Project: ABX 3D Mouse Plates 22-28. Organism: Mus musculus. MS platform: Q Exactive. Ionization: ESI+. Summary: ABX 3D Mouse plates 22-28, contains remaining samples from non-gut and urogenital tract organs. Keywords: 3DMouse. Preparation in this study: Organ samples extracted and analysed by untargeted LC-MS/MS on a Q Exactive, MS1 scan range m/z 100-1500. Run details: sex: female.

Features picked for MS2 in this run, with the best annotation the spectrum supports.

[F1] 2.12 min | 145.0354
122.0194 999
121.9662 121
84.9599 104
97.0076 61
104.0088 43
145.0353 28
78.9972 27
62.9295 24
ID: Unknown.

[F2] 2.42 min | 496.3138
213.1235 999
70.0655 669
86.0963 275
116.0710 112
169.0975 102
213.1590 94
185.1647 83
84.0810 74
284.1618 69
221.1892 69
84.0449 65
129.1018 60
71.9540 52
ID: Likely formula C24H41N5O6 ([M+H]+, ion C24H42N5O6+). Class: Polypeptides.
Peak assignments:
  284.1618 = C13H22N3O4+
  213.1235 = C10H17N2O3+
  185.1647 = C10H21N2O+
  169.0975 = C8H13N2O2+
  129.1018 = C6H13N2O+
  116.0710 = C5H10NO2+
  86.0963 = C5H12N+
  84.0810 = C5H10N+
  84.0449 = C4H6NO+
  70.0655 = C4H8N+

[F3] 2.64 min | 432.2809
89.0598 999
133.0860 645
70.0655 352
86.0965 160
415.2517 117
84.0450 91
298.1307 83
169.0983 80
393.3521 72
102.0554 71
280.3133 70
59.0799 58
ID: Ion formula C18H42NO10+; adduct and structure open. Class: Organooxygen compounds.
Peak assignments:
  133.0860 = C6H13O3+
  89.0598 = C4H9O2+

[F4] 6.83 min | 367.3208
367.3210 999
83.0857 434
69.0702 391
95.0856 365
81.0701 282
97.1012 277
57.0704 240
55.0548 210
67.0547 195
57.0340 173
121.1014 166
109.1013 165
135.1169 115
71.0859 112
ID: Ion formula C23H43O3+; adduct and structure open. Class: Glycerolipids.
Peak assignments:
  367.3210 = C23H43O3+ precursor
  135.1169 = C10H15+
  121.1014 = C9H13+
  109.1013 = C8H13+
  97.1012 = C7H13+
  95.0856 = C7H11+
  83.0857 = C6H11+
  81.0701 = C6H9+
  71.0859 = C5H11+
  69.0702 = C5H9+
  67.0547 = C5H7+
  57.0704 = C4H9+
  57.0340 = C3H5O+
  55.0548 = C4H7+

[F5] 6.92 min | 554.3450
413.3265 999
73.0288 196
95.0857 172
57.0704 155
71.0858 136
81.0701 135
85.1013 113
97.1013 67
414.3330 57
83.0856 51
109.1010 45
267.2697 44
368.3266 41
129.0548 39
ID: Ion formula C26H53NO9P+; adduct and structure open. Class: Glycerophospholipids.
Peak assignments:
  413.3265 = C24H45O5+
  267.2697 = C18H35O+
  109.1010 = C8H13+
  97.1013 = C7H13+
  95.0857 = C7H11+
  85.1013 = C6H13+
  83.0856 = C6H11+
  81.0701 = C6H9+
  73.0288 = C3H5O2+
  71.0858 = C5H11+
  57.0704 = C4H9+

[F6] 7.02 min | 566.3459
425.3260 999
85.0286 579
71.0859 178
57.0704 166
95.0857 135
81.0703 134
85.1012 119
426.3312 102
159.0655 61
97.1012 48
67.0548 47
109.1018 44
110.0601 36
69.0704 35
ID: Ion formula C27H53NO9P+; adduct and structure open. Class: Glycerophospholipids.
Peak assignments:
  425.3260 = C25H45O5+
  159.0655 = C7H11O4+
  109.1018 = C8H13+
  97.1012 = C7H13+
  95.0857 = C7H11+
  85.1012 = C6H13+
  85.0286 = C4H5O2+
  81.0703 = C6H9+
  71.0859 = C5H11+
  67.0548 = C5H7+
  57.0704 = C4H9+

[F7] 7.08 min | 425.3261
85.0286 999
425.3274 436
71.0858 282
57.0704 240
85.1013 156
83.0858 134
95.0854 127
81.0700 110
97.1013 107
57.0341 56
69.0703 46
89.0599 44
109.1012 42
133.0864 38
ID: Ion formula probably C25H45O5+. Co-elutes with F6, which gives this ion as a fragment: possibly formed in the source.
Peak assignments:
  425.3274 = C25H45O5+ precursor
  109.1012 = C8H13+
  97.1013 = C7H13+
  95.0854 = C7H11+
  85.1013 = C6H13+
  85.0286 = C4H5O2+
  83.0858 = C6H11+
  81.0700 = C6H9+
  71.0858 = C5H11+
  69.0703 = C5H9+
  57.0704 = C4H9+
  57.0341 = C3H5O+

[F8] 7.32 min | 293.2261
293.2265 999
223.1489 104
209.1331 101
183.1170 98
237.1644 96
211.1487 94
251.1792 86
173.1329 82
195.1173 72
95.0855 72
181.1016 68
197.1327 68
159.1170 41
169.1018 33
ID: Ion formula C22H29+; adduct and structure open. This ion alone may not settle the call.
Peak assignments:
  293.2265 = C22H29+ precursor
  251.1792 = C19H23+ loss of C3H6
  237.1644 = C18H21+ loss of C4H8
  223.1489 = C17H19+ loss of C5H10
  211.1487 = C16H19+ loss of C6H10
  209.1331 = C16H17+ loss of C6H12
  197.1327 = C15H17+ loss of C7H12
  195.1173 = C15H15+ loss of C7H14
  183.1170 = C14H15+
  181.1016 = C14H13+
  173.1329 = C13H17+
  169.1018 = C13H13+
  159.1170 = C12H15+
  95.0855 = C7H11+
